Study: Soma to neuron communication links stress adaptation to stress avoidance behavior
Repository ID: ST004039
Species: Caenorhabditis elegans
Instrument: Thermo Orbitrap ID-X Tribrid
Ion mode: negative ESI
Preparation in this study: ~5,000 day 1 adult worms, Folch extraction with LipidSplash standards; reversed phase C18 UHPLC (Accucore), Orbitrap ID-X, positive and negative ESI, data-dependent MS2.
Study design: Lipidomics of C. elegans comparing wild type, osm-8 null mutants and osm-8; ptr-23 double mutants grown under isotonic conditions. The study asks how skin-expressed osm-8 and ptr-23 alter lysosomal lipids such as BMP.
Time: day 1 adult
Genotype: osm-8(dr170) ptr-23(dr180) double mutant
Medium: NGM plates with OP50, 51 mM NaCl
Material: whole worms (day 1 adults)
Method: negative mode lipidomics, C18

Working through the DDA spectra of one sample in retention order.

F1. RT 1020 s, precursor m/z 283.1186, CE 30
strong (>30%): 59.0137 [C2H3O2-] 83.0503 [C5H7O-]
Ion formula C14H19O6-; adduct and structure open.

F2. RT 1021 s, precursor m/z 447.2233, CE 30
strong (>30%): 59.0139 [C2H3O2-] 87.0088 [C3H3O3-] 113.0612 [C6H9O2-]
medium (5-30%): 111.0463 251.2741
Ion formula C21H35O10-; adduct and structure open.

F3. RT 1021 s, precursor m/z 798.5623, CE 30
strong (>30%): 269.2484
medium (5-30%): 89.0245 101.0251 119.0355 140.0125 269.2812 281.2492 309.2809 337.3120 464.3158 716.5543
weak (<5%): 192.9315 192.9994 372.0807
Unassigned.

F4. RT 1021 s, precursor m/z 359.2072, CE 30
strong (>30%): 59.0138 [C2H3O2-]
medium (5-30%): 73.0295 [C3H5O2-] 87.0088 [C3H3O3-] 113.0607 [C6H9O2-]
Ion formula C18H31O7-; adduct and structure open.

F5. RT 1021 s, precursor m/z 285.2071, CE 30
strong (>30%): 59.0139 [C2H3O2-] 285.2076 [precursor]
medium (5-30%): 64.8836 73.9422 87.0087 [C3H3O3-] 121.0298 [C7H5O2-] 162.8447 267.1978
Ion formula C16H29O4-; adduct and structure open.

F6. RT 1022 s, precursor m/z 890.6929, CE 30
strong (>30%): 101.0244 [C4H5O3-] 119.0351 [C4H7O4-] 438.3954 [C27H52NO3-] 830.6733 [C47H92NO10- (C2H4O2 lost)]
medium (5-30%): 113.0245 [C5H5O3-] 138.8778 176.9024 179.0563 [C6H11O6-] 270.1974 402.7854
Likely formula C47H93NO10 ([M+CH3COO]-, ion C49H96NO12-).

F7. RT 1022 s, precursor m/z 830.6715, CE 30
strong (>30%): 89.0242 [C3H5O3-] 101.0243 [C4H5O3-] 119.0348 [C4H7O4-] 438.3951 [C27H52NO3-]
medium (5-30%): 113.0246 [C5H5O3-] 131.0364 143.0358 [C6H7O4-] 179.0563 [C6H11O6-] 261.8143 337.3447 383.3540 [C24H47O3-] 450.1559 577.4956 668.6174 757.6263 830.6722 [precursor]
[M-H]- of HexCer 41:0;O4, C47H93NO10.

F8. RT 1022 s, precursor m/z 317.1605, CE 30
strong (>30%): 59.0138 [C2H3O2-] 87.0088 [C3H3O3-] 99.0453 [C5H7O2-] 113.0608 [C6H9O2-]
medium (5-30%): 51.0003 57.0347 [C3H5O-] 66.0611 73.0295 [C3H5O2-] 95.0507 [C6H7O-] 235.9737 317.1610 [precursor]
Ion formula C15H25O7-; adduct and structure open.

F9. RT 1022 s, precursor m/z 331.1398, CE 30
strong (>30%): 59.0138 [C2H3O2-]
medium (5-30%): 55.9285 87.0086 [C3H3O3-] 271.1197 [C13H19O6- (C2H4O2 lost)]
Ion formula C15H23O8-; adduct and structure open.

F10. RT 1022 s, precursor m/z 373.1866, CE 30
strong (>30%): 59.0138 [C2H3O2-] 87.0087 [C3H3O3-]
medium (5-30%): 107.0298 113.0610 [C6H9O2-] 162.9388 184.8001
Ion formula C18H29O8-; adduct and structure open.

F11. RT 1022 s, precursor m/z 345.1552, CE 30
strong (>30%): 59.0138 [C2H3O2-] 87.0089 [C3H3O3-]
medium (5-30%): 57.0347 [C3H5O-] 68.0048 143.0709 [C7H11O3-] 322.1460 345.1548 [precursor]
Ion formula C16H25O8-; adduct and structure open.

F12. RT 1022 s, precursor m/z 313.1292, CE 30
strong (>30%): 59.0137 [C2H3O2-] 87.0088 [C3H3O3-] 91.0221
medium (5-30%): 65.0793 212.1422
Ion formula C15H21O7-; adduct and structure open. This ion alone may not settle the call.

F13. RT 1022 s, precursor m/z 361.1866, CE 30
strong (>30%): 59.0138 [C2H3O2-]
medium (5-30%): 99.0455 [C5H7O2-] 113.0609 [C6H9O2-] 261.8568 293.2653
Ion formula C17H29O8-; adduct and structure open.

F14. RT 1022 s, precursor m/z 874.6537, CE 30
strong (>30%): 168.0431 [C4H11NO4P-] 295.2642 [C19H35O2-] 297.2796 [C19H37O2-] 800.6153 [C45H87NO8P- (C3H6O2 lost)] 801.6479
medium (5-30%): 253.2158 267.2315 269.2487 [C17H33O2-] 281.2495 [C18H33O2-] 283.2637 [C18H35O2-] 298.2831 309.2824 325.3101
weak (<5%): 94.9980 209.2326
[M+CH3COO]- of PC 19:0_19:1, C46H90NO8P (rule-based lipid annotation). Double-bond positions are not determined.

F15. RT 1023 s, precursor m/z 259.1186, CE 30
strong (>30%): 59.0138 [C2H3O2-] 87.0085 [C3H3O3-] 259.1190 [precursor]
medium (5-30%): 57.0348 [C3H5O-] 59.9760 66.9581 143.0713 [C7H11O3-]
Ion formula C12H19O6-; adduct and structure open.

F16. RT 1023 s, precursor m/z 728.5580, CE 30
strong (>30%): 281.2486 [C18H33O2-]
medium (5-30%): 235.0980 [C13H15O4-] 279.2353 282.2531 464.3118 698.5236 [C40H75O7P-•] 713.5458 728.5673 [precursor]
weak (<5%): 252.7221 267.2338 [C17H31O2-] 281.2087 446.3047 [C23H45NO5P-]
Likely formula C41H80NO7P ([M-H]-, ion C41H79NO7P-).

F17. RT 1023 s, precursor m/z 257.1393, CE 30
strong (>30%): 59.0139 [C2H3O2-] 73.0299 [C3H5O2-] 87.0089 [C3H3O3-] 153.0922 [C9H13O2-] 257.1402 [precursor]
Ion formula C13H21O5-; adduct and structure open.

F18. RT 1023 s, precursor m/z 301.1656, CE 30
strong (>30%): 59.0138 [C2H3O2-] 87.0087 [C3H3O3-]
medium (5-30%): 57.0344 [C3H5O-] 121.0297 [C7H5O2-] 263.2833 301.1662 [precursor]
Ion formula C15H25O6-; adduct and structure open.

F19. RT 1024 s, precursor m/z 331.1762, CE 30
strong (>30%): 59.0138 [C2H3O2-]
medium (5-30%): 57.0348 [C3H5O-] 79.9344 87.0089 [C3H3O3-] 271.1177 [C13H19O6- (C3H8O lost)] 331.1786 [precursor]
Ion formula C16H27O7-; adduct and structure open.

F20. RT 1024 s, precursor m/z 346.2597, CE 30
strong (>30%): 59.0138 [C2H3O2-]
medium (5-30%): 87.0096 [C3H3O3-] 97.0664 [C6H9O-] 210.2040 220.2518
Ion formula C18H36NO5-; adduct and structure open.
